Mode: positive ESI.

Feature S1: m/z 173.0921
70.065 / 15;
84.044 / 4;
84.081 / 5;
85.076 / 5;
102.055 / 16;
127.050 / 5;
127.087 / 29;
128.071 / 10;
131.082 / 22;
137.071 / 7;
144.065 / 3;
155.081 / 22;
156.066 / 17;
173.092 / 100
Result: C7H13N2O3+; most likely C7H12N2O3 as [M+H]+. No structure assigned. Likely class: Carboxylic acids and derivatives. tR 2.0 min.
Assigned peaks: 173.092: C7H13N2O3+ precursor | 156.066: C7H10NO3+ | 155.081: C7H11N2O2+ | 144.065: C6H10NO3+ | 137.071: C7H9N2O+ | 131.082: C5H11N2O2+ | 128.071: C6H10NO2+ | 127.087: C6H11N2O+ | 127.050: C5H7N2O2+ | 102.055: C4H8NO2+ | 85.076: C4H9N2+ | 84.081: C5H10N+ | 84.044: C4H6NO+ | 70.065: C4H8N+

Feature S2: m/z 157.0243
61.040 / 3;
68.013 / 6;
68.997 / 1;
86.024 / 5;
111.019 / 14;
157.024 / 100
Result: C5H5N2O4+; most likely C5H4N2O4 as [M+H]+. No structure assigned. Likely class: Diazines. tR 2.4 min.
Possible structures for C5H4N2O4 [M+H]+ (probability): Orotic acid, O=C(O)c1cc(O)nc(O)n1, p=0.36 | 5-hydroxy-6-oxo-1H-pyrimidine-2-carboxylic acid, O=C(O)c1ncc(O)c(=O)[nH]1, p=0.07 | 4,6-dioxo-1H-pyrimidine-2-carboxylic acid, O=C1CC(=O)NC(C(=O)O)=N1 (in silico), p=0.03 | not listed, p=0.54
Assigned peaks: 157.024: C5H5N2O4+ precursor | 111.019: C4H3N2O2+ | 86.024: C3H4NO2+ | 68.997: C3HO2+ | 68.013: C3H2NO+

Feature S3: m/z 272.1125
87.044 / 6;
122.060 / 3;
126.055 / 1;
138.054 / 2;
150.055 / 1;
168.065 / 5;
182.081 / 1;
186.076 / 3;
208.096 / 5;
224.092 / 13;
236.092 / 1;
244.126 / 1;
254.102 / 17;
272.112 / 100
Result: Tentative composition C12H18NO6+. tR 2.5 min.
Assigned peaks: 272.112: C12H18NO6+ precursor | 254.102: C12H16NO5+ | 236.092: C12H14NO4+ | 224.092: C11H14NO4+ | 186.076: C8H12NO4+ | 182.081: C9H12NO3+ | 168.065: C8H10NO3+ | 150.055: C8H8NO2+ | 138.054: C7H8NO2+ | 126.055: C6H8NO2+ | 122.060: C7H8NO+ | 87.044: C4H7O2+

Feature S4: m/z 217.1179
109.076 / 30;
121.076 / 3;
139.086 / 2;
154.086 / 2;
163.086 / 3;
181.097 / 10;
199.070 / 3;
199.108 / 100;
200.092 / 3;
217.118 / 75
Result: C9H17N2O4+; most likely C9H16N2O4 as [M+H]+. No structure assigned. tR 2.3 min.
Assigned peaks: 217.118: C9H17N2O4+ precursor | 199.108: C9H15N2O3+ | 181.097: C9H13N2O2+ | 109.076: C6H9N2+

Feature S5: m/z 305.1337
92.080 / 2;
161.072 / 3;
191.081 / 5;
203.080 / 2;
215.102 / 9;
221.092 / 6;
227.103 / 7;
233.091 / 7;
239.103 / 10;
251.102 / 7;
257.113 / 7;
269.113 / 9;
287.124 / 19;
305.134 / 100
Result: C12H21N2O7+; most likely C12H20N2O7 as [M+H]+. No structure assigned. Likely class: Diazines. tR 2.5 min.
Possible structures for C12H20N2O7 [M+H]+ (probability): Deoxyfructosazine, OCC(O)C(O)Cc1cnc(C(O)C(O)C(O)CO)cn1, p=0.30 | OCC(O)C(O)Cc1cncc(C(O)C(O)C(O)CO)n1, p=0.26 | OCC(O)CC(O)c1cnc(C(O)C(O)C(O)CO)cn1, p=0.04 | not listed, p=0.40
Assigned peaks: 305.134: C12H21N2O7+ precursor | 287.124: C12H19N2O6+ | 269.113: C12H17N2O5+ | 257.113: C11H17N2O5+ | 251.102: C12H15N2O4+ | 239.103: C11H15N2O4+ | 233.091: C12H13N2O3+ | 227.103: C10H15N2O4+ | 221.092: C11H13N2O3+ | 215.102: C9H15N2O4+ | 191.081: C10H11N2O2+ | 161.072: C9H9N2O+

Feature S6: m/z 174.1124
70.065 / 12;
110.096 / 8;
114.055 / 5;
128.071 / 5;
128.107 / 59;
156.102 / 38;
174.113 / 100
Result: C8H16NO3+; most likely C8H15NO3 as [M+H]+. No structure assigned. Likely class: Carboxylic acids and derivatives. tR 2.5 min.
Assigned peaks: 174.113: C8H16NO3+ precursor | 156.102: C8H14NO2+ | 128.107: C7H14NO+ | 128.071: C6H10NO2+ | 114.055: C5H8NO2+ | 110.096: C7H12N+ | 70.065: C4H8N+

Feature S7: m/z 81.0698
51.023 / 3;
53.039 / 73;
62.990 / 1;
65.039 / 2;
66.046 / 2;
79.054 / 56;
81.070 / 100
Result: Ion formula C6H9+; adduct and structure open. tR 2.0 min.
Assigned peaks: 81.070: C6H9+ precursor | 53.039: C4H5+

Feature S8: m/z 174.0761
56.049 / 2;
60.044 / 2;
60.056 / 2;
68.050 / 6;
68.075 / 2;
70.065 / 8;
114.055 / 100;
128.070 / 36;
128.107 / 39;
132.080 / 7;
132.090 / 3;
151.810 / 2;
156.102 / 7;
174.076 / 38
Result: C7H12NO4+; most likely C7H11NO4 as [M+H]+. No structure assigned. tR 2.3 min.
Assigned peaks: 174.076: C7H12NO4+ precursor | 128.070: C6H10NO2+ | 114.055: C5H8NO2+ | 70.065: C4H8N+ | 68.050: C4H6N+

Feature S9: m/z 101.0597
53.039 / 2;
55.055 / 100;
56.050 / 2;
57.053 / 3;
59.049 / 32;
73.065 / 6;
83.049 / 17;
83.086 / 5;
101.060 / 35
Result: Ion formula C5H9O2+; adduct and structure open. Likely class: Lactones. tR 2.2 min.
Assigned peaks: 101.060: C5H9O2+ precursor | 83.049: C5H7O+ | 73.065: C4H9O+ | 59.049: C3H7O+ | 55.055: C4H7+

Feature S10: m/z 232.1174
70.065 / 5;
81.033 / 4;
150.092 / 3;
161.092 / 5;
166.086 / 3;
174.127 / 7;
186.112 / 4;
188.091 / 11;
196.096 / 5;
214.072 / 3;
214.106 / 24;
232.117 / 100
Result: Ion formula C10H18NO5+; adduct and structure open. tR 2.1 min.
Assigned peaks: 232.117: C10H18NO5+ precursor | 214.106: C10H16NO4+ | 188.091: C8H14NO4+ | 186.112: C9H16NO3+ | 166.086: C9H12NO2+ | 150.092: C9H12NO+ | 81.033: C5H5O+ | 70.065: C4H8N+

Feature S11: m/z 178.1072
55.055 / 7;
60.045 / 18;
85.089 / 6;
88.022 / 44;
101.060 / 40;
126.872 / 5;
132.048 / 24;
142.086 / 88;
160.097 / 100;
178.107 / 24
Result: C7H16NO4+; most likely C7H15NO4 as [M+H]+. No structure assigned. tR 2.4 min.
Assigned peaks: 178.107: C7H16NO4+ precursor | 160.097: C7H14NO3+ | 142.086: C7H12NO2+ | 101.060: C5H9O2+ | 60.045: C2H6NO+ | 55.055: C4H7+

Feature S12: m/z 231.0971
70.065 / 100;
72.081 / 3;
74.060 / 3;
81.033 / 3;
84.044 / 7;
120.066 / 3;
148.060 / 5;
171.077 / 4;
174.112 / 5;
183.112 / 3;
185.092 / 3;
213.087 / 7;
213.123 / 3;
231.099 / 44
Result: Ion formula C9H15N2O5+; adduct and structure open. tR 2.0 min.
Assigned peaks: 231.099: C9H15N2O5+ precursor | 213.087: C9H13N2O4+ | 171.077: C7H11N2O3+ | 148.060: C5H10NO4+ | 84.044: C4H6NO+ | 70.065: C4H8N+

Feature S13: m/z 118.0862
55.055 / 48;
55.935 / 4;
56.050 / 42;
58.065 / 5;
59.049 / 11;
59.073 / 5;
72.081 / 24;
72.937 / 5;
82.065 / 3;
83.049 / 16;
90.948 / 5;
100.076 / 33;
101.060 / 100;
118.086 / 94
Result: Tentative: 5-aminopentanoate (C5H11NO2, [M+H]+), NCCCCC(=O)O, or a close isomer. Could also be 3-Amino-2,2-dimethylpropanoic acid (CC(C)(CN)C(=O)O). Compound class: Organic acids and derivatives / Carboxylic acids and derivatives. tR 2.1 min.
Assigned peaks: 118.086: C5H12NO2+ precursor | 101.060: C5H9O2+ | 100.076: C5H10NO+ | 83.049: C5H7O+ | 82.065: C5H8N+ | 72.081: C4H10N+ | 59.049: C3H7O+ | 58.065: C3H8N+ | 56.050: C3H6N+ | 55.055: C4H7+

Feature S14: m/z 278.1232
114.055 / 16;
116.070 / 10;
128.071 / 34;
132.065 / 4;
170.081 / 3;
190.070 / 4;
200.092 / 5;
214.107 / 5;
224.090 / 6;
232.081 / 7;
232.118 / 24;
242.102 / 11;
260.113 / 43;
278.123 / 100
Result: C11H20NO7+; most likely C11H19NO7 as [M+H]+. No structure assigned. Likely class: Carboxylic acids and derivatives. tR 1.9 min.
Possible structures for C11H19NO7 [M+H]+ (probability): N-(1-Deoxy-1-fructosyl)proline, O=C(O)C1CCCN1CC1(O)OC(CO)C(O)C1O, p=0.26 | O=C(O)C1CCCN1CC1(O)OCC(O)C(O)C1O, p=0.16 | O=C(OCC1OC(O)C(O)C(O)C1O)C1CCCN1, p=0.04 | O=CC(O)C(O)C(O)C(O)CN1CCCC1C(=O)O (in silico), p=0.04 | not listed, p=0.50
Assigned peaks: 278.123: C11H20NO7+ precursor | 260.113: C11H18NO6+ | 242.102: C11H16NO5+ | 232.118: C10H18NO5+ | 232.081: C9H14NO6+ | 214.107: C10H16NO4+ | 200.092: C9H14NO4+ | 190.070: C7H12NO5+ | 170.081: C8H12NO3+ | 132.065: C5H10NO3+ | 128.071: C6H10NO2+ | 116.070: C5H10NO2+ | 114.055: C5H8NO2+

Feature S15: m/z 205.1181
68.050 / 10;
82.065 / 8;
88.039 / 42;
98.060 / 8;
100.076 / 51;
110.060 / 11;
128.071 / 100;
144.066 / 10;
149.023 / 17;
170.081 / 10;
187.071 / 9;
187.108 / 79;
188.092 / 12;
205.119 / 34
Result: Ion formula C8H17N2O4+; adduct and structure open. Likely class: Carboxylic acids and derivatives. tR 2.1 min.
Possible structures for C8H16N2O4 [M+H]+ (probability): CC(CC(N)=O)NC(C(=O)O)C(C)O, p=0.10 | not listed, p=0.90
Assigned peaks: 205.119: C8H17N2O4+ precursor | 188.092: C8H14NO4+ | 187.108: C8H15N2O3+ | 170.081: C8H12NO3+ | 144.066: C6H10NO3+ | 128.071: C6H10NO2+ | 110.060: C6H8NO+ | 100.076: C5H10NO+ | 98.060: C5H8NO+ | 88.039: C3H6NO2+ | 82.065: C5H8N+ | 68.050: C4H6N+

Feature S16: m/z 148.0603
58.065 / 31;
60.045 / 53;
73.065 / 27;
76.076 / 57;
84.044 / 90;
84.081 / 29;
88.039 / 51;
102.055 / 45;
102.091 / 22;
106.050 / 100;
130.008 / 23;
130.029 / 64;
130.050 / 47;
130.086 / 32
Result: Ion formula C5H10NO4+; adduct and structure open. Likely class: Carboxylic acids and derivatives. Possibly formed in the source. tR 2.4 min.
Assigned peaks: 130.050: C5H8NO3+ | 106.050: C3H8NO3+ | 102.055: C4H8NO2+ | 88.039: C3H6NO2+ | 84.044: C4H6NO+ | 76.076: C3H10NO+ | 73.065: C4H9O+ | 60.045: C2H6NO+ | 58.065: C3H8N+

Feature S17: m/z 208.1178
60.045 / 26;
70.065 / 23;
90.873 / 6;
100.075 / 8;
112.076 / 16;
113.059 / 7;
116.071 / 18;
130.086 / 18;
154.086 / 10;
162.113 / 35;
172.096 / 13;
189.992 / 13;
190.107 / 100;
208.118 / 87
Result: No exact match. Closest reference: swainsonine, OC1CN2CCCC(O)C2C1O ([M+H]+ 174.1125), shifted by +34.0055 (+H2O2). That gives C8H17NO5 ([M+H]+). The link is tentative. tR 2.3 min.
Assigned peaks: 208.118: C8H18NO5+ precursor | 190.107: C8H16NO4+ | 172.096: C8H14NO3+ | 162.113: C7H16NO3+ | 154.086: C8H12NO2+ | 130.086: C6H12NO2+ | 116.071: C5H10NO2+ | 113.059: C6H9O2+ | 112.076: C6H10NO+ | 100.075: C5H10NO+ | 70.065: C4H8N+ | 60.045: C2H6NO+

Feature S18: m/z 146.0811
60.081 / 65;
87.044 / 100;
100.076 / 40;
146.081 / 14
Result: C6H12NO3+; most likely C6H11NO3 as [M+H]+. No structure assigned. tR 1.9 min.
Assigned peaks: 146.081: C6H12NO3+ precursor | 100.076: C5H10NO+ | 87.044: C4H7O2+ | 60.081: C3H10N+

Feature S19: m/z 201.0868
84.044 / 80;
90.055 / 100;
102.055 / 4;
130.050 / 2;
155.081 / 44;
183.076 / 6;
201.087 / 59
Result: Level 3: related to the [M+H]+ ion of Pyroglutamylglycine, O=C(O)CNC(=O)C1CCC(=O)N1, with +CH2 (+14.0157 Da). Ion C8H13N2O4+, neutral C8H12N2O4. Suggests one more CH2 (methylated form or homolog). The formula is firmer than the structure. tR 2.0 min.
Assigned peaks: 201.087: C8H13N2O4+ precursor | 183.076: C8H11N2O3+ | 155.081: C7H11N2O2+ | 130.050: C5H8NO3+ | 90.055: C3H8NO2+ | 84.044: C4H6NO+

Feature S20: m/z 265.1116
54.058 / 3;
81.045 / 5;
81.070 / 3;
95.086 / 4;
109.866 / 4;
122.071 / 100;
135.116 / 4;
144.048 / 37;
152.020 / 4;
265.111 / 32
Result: Ion formula C12H17N4OS+; adduct and structure open. Likely class: Diazines. tR 2.3 min.
Assigned peaks: 265.111: C12H17N4OS+ precursor | 144.048: C6H10NOS+ | 122.071: C6H8N3+ | 95.086: C7H11+ | 81.045: C4H5N2+

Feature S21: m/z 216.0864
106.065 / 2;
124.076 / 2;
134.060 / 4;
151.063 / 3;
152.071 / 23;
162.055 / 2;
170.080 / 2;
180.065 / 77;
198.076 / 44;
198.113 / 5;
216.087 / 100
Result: C9H14NO5+; most likely C9H13NO5 as [M+H]+. No structure assigned. tR 2.3 min.
Possible structures for C9H13NO5 [M+H]+ (probability): 2,4,5,6-tetrakis(hydroxymethyl)pyridin-3-ol, OCc1nc(CO)c(CO)c(CO)c1O, p=0.13 | OCc1cnc(CO)c(O)c1C(O)CO (in silico), p=0.09 | Cc1ncc(CO)c(C(O)C(O)O)c1O (in silico), p=0.05 | not listed, p=0.73
Assigned peaks: 216.087: C9H14NO5+ precursor | 198.076: C9H12NO4+ | 180.065: C9H10NO3+ | 152.071: C8H10NO2+ | 134.060: C8H8NO+

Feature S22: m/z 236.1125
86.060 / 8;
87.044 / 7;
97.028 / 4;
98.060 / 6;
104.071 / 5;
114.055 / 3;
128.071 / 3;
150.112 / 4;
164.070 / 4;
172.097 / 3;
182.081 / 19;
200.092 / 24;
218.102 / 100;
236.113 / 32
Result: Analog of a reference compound (CC(CO)NC(C=O)C(O)C(O)C(O)CO); mass difference -2.0157, -H2. Ion C9H18NO6+, neutral C9H17NO6. Reads as two fewer hydrogens (one more ring or double bond). Treat the relationship as a lead only. tR 1.9 min.
Assigned peaks: 236.113: C9H18NO6+ precursor | 218.102: C9H16NO5+ | 200.092: C9H14NO4+ | 182.081: C9H12NO3+ | 172.097: C8H14NO3+ | 164.070: C9H10NO2+ | 128.071: C6H10NO2+ | 114.055: C5H8NO2+ | 98.060: C5H8NO+ | 97.028: C5H5O2+ | 86.060: C4H8NO+

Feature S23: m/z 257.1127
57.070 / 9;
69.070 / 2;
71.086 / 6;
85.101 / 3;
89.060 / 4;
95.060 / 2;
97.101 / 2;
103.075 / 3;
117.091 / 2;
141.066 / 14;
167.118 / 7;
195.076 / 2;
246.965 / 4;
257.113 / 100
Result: C11H17N2O5+; most likely C11H16N2O5 as [M+H]+. No structure assigned. tR 2.4 min.
Assigned peaks: 257.113: C11H17N2O5+ precursor | 195.076: C9H11N2O3+ | 167.118: C9H15N2O+ | 141.066: C6H9N2O2+ | 117.091: C6H13O2+ | 103.075: C5H11O2+ | 97.101: C7H13+ | 95.060: C5H7N2+ | 89.060: C4H9O2+ | 85.101: C6H13+ | 71.086: C5H11+ | 69.070: C5H9+ | 57.070: C4H9+

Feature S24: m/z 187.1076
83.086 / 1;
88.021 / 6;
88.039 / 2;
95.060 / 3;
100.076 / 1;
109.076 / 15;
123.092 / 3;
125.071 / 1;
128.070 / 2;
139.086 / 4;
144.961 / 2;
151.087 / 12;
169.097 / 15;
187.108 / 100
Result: Tentative composition C8H15N2O3+. tR 2.1 min.
Assigned peaks: 187.108: C8H15N2O3+ precursor | 169.097: C8H13N2O2+ | 151.087: C8H11N2O+ | 139.086: C7H11N2O+ | 128.070: C6H10NO2+ | 125.071: C6H9N2O+ | 123.092: C7H11N2+ | 109.076: C6H9N2+ | 100.076: C5H10NO+ | 95.060: C5H7N2+ | 88.039: C3H6NO2+ | 83.086: C6H11+

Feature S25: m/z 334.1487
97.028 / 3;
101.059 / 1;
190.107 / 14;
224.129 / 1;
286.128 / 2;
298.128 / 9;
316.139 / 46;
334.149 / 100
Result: C14H24NO8+ fits the precursor and fragments; [M+H]+ of C14H23NO8. Structure not assigned. tR 2.4 min.
Assigned peaks: 334.149: C14H24NO8+ precursor | 316.139: C14H22NO7+ | 298.128: C14H20NO6+ | 190.107: C8H16NO4+ | 97.028: C5H5O2+

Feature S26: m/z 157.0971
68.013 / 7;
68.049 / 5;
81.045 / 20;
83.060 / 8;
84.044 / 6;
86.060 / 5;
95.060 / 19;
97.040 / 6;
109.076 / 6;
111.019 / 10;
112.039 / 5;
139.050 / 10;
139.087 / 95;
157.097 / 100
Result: C7H13N2O2+; most likely C7H12N2O2 as [M+H]+. No structure assigned. tR 2.5 min.
Assigned peaks: 157.097: C7H13N2O2+ precursor | 139.087: C7H11N2O+ | 112.039: C5H6NO2+ | 109.076: C6H9N2+ | 97.040: C4H5N2O+ | 95.060: C5H7N2+ | 86.060: C4H8NO+ | 84.044: C4H6NO+ | 83.060: C4H7N2+ | 81.045: C4H5N2+ | 68.049: C4H6N+ | 68.013: C3H2NO+

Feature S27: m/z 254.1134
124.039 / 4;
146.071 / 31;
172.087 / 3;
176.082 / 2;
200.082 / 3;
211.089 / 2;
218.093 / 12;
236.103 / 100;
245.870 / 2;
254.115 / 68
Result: C11H16N3O4+; most likely C11H15N3O4 as [M+H]+. No structure assigned. tR 2.3 min.
Possible structures for C11H15N3O4 [M+H]+ (probability): 6-(pyridin-2-yldiazenyl)hex-5-ene-1,2,3,4-tetrol, OCC(O)C(O)C(O)C=CN=Nc1ccccn1, p=0.16 | OCC(O)C(O)C(O)c1cnc(-c2ccc[nH]2)[nH]1 (in silico), p=0.03 | not listed, p=0.81
Assigned peaks: 254.115: C11H16N3O4+ precursor | 236.103: C11H14N3O3+ | 218.093: C11H12N3O2+ | 146.071: C8H8N3+ | 124.039: C6H6NO2+

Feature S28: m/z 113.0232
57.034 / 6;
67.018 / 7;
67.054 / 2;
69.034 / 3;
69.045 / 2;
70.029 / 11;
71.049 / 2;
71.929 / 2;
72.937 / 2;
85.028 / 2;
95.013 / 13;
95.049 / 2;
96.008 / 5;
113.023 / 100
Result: C5H5O3+; most likely C5H4O3 as [M+H]+. No structure assigned. tR 2.1 min.
Assigned peaks: 113.023: C5H5O3+ precursor | 95.013: C5H3O2+ | 85.028: C4H5O2+ | 69.034: C4H5O+ | 67.018: C4H3O+ | 57.034: C3H5O+

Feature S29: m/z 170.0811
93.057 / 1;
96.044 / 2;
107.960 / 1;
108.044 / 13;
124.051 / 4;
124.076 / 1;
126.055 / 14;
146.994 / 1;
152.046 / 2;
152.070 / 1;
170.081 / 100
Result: Ion formula C8H12NO3+; adduct and structure open. tR 2.1 min.
Possible structures for C8H11NO3 [M+H]+ (probability): 1-(2-hydroxyethyl)-2-(hydroxymethyl)pyridin-4-one, O=c1ccn(CCO)c(CO)c1, p=0.10 | not listed, p=0.90
Assigned peaks: 170.081: C8H12NO3+ precursor | 152.070: C8H10NO2+ | 126.055: C6H8NO2+ | 124.076: C7H10NO+ | 108.044: C6H6NO+ | 96.044: C5H6NO+

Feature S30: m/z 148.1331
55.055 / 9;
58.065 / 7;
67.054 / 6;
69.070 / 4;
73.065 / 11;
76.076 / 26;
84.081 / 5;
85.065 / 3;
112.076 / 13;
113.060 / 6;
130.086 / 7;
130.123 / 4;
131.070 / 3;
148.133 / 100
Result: C7H18NO2+; most likely C7H17NO2 as [M+H]+. No structure assigned. tR 2.3 min.
Possible structures for C7H17NO2 [M+H]+ (probability): 4-(3-hydroxypropylamino)butan-1-ol, OCCCCNCCCO, p=0.32 | 3-(3-hydroxypropylamino)butan-1-ol, CC(CCO)NCCCO, p=0.03 | not listed, p=0.65
Assigned peaks: 148.133: C7H18NO2+ precursor | 130.123: C7H16NO+ | 85.065: C5H9O+ | 84.081: C5H10N+ | 76.076: C3H10NO+ | 73.065: C4H9O+ | 69.070: C5H9+ | 67.054: C5H7+ | 58.065: C3H8N+ | 55.055: C4H7+

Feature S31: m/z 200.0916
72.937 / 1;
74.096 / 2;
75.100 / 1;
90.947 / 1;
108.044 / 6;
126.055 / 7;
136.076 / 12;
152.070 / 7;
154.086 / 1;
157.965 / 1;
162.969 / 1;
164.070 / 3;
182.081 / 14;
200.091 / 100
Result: Ion formula C9H14NO4+; adduct and structure open. tR 2.1 min.
Assigned peaks: 200.091: C9H14NO4+ precursor | 182.081: C9H12NO3+ | 164.070: C9H10NO2+ | 154.086: C8H12NO2+ | 152.070: C8H10NO2+ | 136.076: C8H10NO+ | 126.055: C6H8NO2+ | 108.044: C6H6NO+

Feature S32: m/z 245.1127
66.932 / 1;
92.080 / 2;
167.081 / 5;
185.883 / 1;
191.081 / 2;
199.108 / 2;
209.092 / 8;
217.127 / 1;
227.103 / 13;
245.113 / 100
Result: Tentative composition C10H17N2O5+. tR 2.4 min.
Assigned peaks: 245.113: C10H17N2O5+ precursor | 227.103: C10H15N2O4+ | 209.092: C10H13N2O3+ | 199.108: C9H15N2O3+ | 191.081: C10H11N2O2+ | 167.081: C8H11N2O2+

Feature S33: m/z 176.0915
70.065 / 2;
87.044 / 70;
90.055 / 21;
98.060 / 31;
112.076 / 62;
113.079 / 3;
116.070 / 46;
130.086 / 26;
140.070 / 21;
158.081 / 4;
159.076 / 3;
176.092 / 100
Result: C7H13NO4, [M+H]+: CC(NCCCC(=O)O)C(=O)O or an isomer (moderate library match). tR 2.1 min.
Assigned peaks: 176.092: C7H14NO4+ precursor | 158.081: C7H12NO3+ | 140.070: C7H10NO2+ | 130.086: C6H12NO2+ | 112.076: C6H10NO+ | 90.055: C3H8NO2+ | 87.044: C4H7O2+

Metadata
Organism or sample type: Homo sapiens
Extract: lyophilized
Material: stool
Method: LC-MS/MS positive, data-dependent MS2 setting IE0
Treatment: vegan diet
Project: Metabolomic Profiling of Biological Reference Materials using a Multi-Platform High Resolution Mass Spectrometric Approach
Keywords: Metabolomics, Biofluid
Accession: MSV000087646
